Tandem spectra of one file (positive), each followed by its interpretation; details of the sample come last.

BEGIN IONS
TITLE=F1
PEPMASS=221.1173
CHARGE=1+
165.055 100 C9H9O3+ (C4H8 lost)
221.117 90 C13H17O3+ (precursor)
179.107 63 C11H15O2+ (C2H2O lost)
161.096 56 C11H13O+ (C2H4O2 lost)
137.060 15 C8H9O2+ (C5H8O lost)
175.112 15 C12H15O+ (CH2O2 lost)
203.107 14 C13H15O2+ (H2O lost)
133.101 7
147.117 5 C11H15+ (C2H2O3 lost)
105.070 4 C8H9+ (C5H8O3 lost)
161.133 4
193.123 4 C12H17O2+ (CO lost)
203.142 3
107.086 3
119.086 3
147.080 3
189.127 2
121.101 2
81.070 2
145.101 2
121.064 2
123.080 2
95.085 2
109.102 2
91.054 2
151.076 2
79.054 2
135.081 2
137.096 2
109.065 2
93.070 2
159.117 2
131.085 2
189.091 2
163.075 1
163.111 1
END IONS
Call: The ion is C13H17O3+. Elutes at 10.3 min.

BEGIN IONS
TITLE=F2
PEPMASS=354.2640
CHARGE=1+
149.133 100 C11H17+
95.086 93 C7H11+
121.101 80
107.086 79 C8H11+
93.070 75 C7H9+
135.117 73 C10H15+
81.070 72 C6H9+
109.101 67 C8H13+
147.117 67 C11H15+
119.086 62 C9H11+
133.101 54
171.138 46 C10H19O2+ (C10H17NO2 lost)
139.112 39 C9H15O+
105.070 39 C8H9+
123.117 38 C9H15+
85.065 37 C5H9O+
161.133 36 C12H17+ (C8H19NO4 lost)
145.101 28
159.117 27
79.054 24 C6H7+
203.180 22 C15H23+ (C5H13NO4 lost)
201.164 20
319.190 19
187.148 19 C14H19+ (C6H17NO4 lost)
175.148 18 C13H19+ (C7H17NO4 lost)
257.226 18 C19H29+ (CH7NO4 lost)
97.065 18 C6H9O+
91.054 17 C7H7+
111.081 16 C7H11O+
113.096 16 C7H13O+
173.133 15 C13H17+ (C7H19NO4 lost)
153.091 15 C9H13O2+
97.101 14 C7H13+
319.227 14 C20H31O3+ (H2O + NH3 lost)
301.217 14 C20H29O2+ (2 H2O + NH3 lost)
229.196 13 C17H25+ (C3H11NO4 lost)
END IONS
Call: The ion is C20H36NO4+. Elutes at 10.3 min.

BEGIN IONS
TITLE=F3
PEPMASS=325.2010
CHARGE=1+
129.055 100 C6H9O3+ (C12H20O2 lost)
101.060 78 C5H9O2+
261.149 60 C16H21O3+ (C2H8O2 lost)
233.154 40 C15H21O2+ (C3H8O3 lost)
293.176 15 C17H25O4+ (CH4O lost)
109.065 13 C7H9O+
165.127 8 C11H17O+ (C7H12O4 lost)
237.112 8 C13H17O4+ (C5H12O lost)
191.107 8 C12H15O2+ (C6H14O3 lost)
265.180 6 C16H25O3+ (C2H4O2 lost)
95.086 3
176.107 3
137.060 3
205.086 3
109.101 3
127.039 3
107.086 3
81.070 2
149.096 2
119.086 2
93.070 2
105.070 2
99.044 2
121.101 2
209.117 2
147.117 2
135.081 2
177.092 2
95.013 1
133.101 1
137.096 1
159.117 1
208.109 1
123.117 1
161.133 1
157.101 1
END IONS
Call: Likely formula C18H28O5 ([M+H]+, ion C18H29O5+). Elutes at 10.3 min.

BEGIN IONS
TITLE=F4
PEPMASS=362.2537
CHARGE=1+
111.044 100 C6H7O2+
143.070 61 C7H11O3+
161.081 49 C7H13O4+
129.055 42 C6H9O3+
153.127 40 C10H17O+
115.075 40 C6H11O2+
185.154 27 C11H21O2+ (C7H15NO4 lost)
135.117 22 C10H15+
331.212 18 C17H31O6+ (CH5N lost)
101.060 18 C5H9O2+
281.175 17 C16H25O4+ (C2H11NO2 lost)
83.049 15 C5H7O+
97.065 11 C6H9O+
147.065 11 C6H11O4+
313.203 10
299.185 8 C16H27O5+ (C2H9NO lost)
295.191 7 C17H27O4+ (CH9NO2 lost)
203.164 5 C11H23O3+ (C7H13NO3 lost)
107.086 4 C8H11+
93.070 4
95.086 3
345.230 3
81.070 3
163.075 3
164.079 2
109.101 2
129.091 2
165.081 2
105.034 2
171.138 2
83.086 2
119.085 2
111.080 1
79.054 1
133.102 1
85.065 1
END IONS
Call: The ion is C18H36NO6+. Likely class: Fatty Acyls. Elutes at 10.3 min.

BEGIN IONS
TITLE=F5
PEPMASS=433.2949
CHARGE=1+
143.070 100 C7H11O3+
83.049 29 C5H7O+
125.060 21 C7H9O2+
95.086 18 C7H11+
93.070 15 C7H9+
119.086 15 C9H11+
135.117 14 C10H15+
107.086 13 C8H11+
97.065 13 C6H9O+
121.101 13
81.070 13 C6H9+
133.101 11
175.148 11 C13H19+
109.101 10 C8H13+
105.070 10 C8H9+
147.117 10 C11H15+
159.117 9
433.299 8 C26H41O5+ (precursor)
161.133 8 C12H17+
145.101 8
85.065 7 C5H9O+
135.081 7
199.148 7 C15H19+
79.054 7 C6H7+
157.102 6 C12H13+
131.086 6 C10H11+
91.054 6 C7H7+
173.133 6 C13H17+
109.065 5 C7H9O+
99.081 5 C6H11O+
163.112 5 C11H15O+
123.081 5 C8H11O+
149.133 5 C11H17+
151.112 5 C10H15O+
273.221 5 C19H29O+ (C7H12O4 lost)
137.096 5 C9H13O+
END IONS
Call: The ion is C26H41O5+. Elutes at 10.3 min.

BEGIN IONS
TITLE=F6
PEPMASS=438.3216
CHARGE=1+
93.070 100 C7H9+
109.101 97 C8H13+
95.086 93 C7H11+
133.101 86
161.096 81 C11H13O+
127.112 70 C8H15O+
107.086 65 C8H11+
169.086 64 C9H13O3+
143.086 60 C11H11+
81.070 53 C6H9+
105.070 53 C8H9+
119.086 45 C9H11+
111.081 43 C7H11O+
183.117 42 C14H15+
159.117 41
403.247 41
145.101 40
149.097 39 C10H13O+
195.102 39 C11H15O3+
109.065 37 C7H9O+
147.081 37 C10H11O+
151.076 34 C9H11O2+
135.081 33
137.096 32 C9H13O+
121.101 31
91.054 31 C7H7+
131.086 30 C10H11+
147.117 30 C11H15+
175.112 29 C12H15O+
79.054 28 C6H7+
157.101 28 C12H13+
123.080 27 C8H11O+
125.060 27 C7H9O2+
213.112 26 C11H17O4+
339.232 25 C23H31O2+ (C2H13NO3 lost)
177.091 25 C11H13O2+
END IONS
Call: Best ion formula, uncertain: C25H44NO5+. Elutes at 10.4 min.

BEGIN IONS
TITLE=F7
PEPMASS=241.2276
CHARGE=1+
112.076 100 C6H10NO+ (C8H19N lost)
156.139 26 C9H18NO+ (C5H11N lost)
241.228 13 C14H29N2O+ (precursor)
100.076 3
84.081 2
171.116 1
145.101 1
157.102 1
END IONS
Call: The ion is C14H29N2O+. Elutes at 10.4 min.
Candidates for C14H28N2O [M+H]+, with the chance of each: N,N-dibutylpiperidine-1-carboxamide, CCCCN(CCCC)C(=O)N1CCCCC1 (30%); none of these (70%)

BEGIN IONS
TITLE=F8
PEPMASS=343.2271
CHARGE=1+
163.076 100 C10H11O2+ (C12H20O lost)
107.049 85 C7H7O+
105.034 69 C7H5O+
149.096 50 C10H13O+ (C12H18O2 lost)
133.101 30
343.226 30 C22H31O3+ (precursor)
79.054 29 C6H7+
119.086 26 C9H11+
105.070 25 C8H9+
93.070 25 C7H9+
107.086 25 C8H11+
91.054 23 C7H7+
157.102 22 C12H13+ (C10H18O3 lost)
325.180 22
95.086 21 C7H11+
81.070 21 C6H9+
121.101 21
131.086 19 C10H11+
109.101 18 C8H13+
175.112 16 C12H15O+ (C10H16O2 lost)
143.086 15 C11H11+
147.117 15 C11H15+ (C11H16O3 lost)
240.233 14
159.117 14
145.102 14
161.096 14 C11H13O+ (C11H18O2 lost)
325.217 13 C22H29O2+ (H2O lost)
95.049 13 C6H7O+
117.070 13 C9H9+
311.165 12
109.065 11 C7H9O+
129.070 11 C10H9+
135.080 10
133.065 10 C9H9O+
169.101 10 C13H13+ (C9H18O3 lost)
308.267 10
END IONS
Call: The ion is C22H31O3+. Elutes at 10.4 min.

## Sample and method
Source given for the study: Ocean Environmental Samples
Acquired on: Q Exactive
Method: Q Exactive LC-MS
Study: 220420 PlumesBlooms EnvMetabOrbi
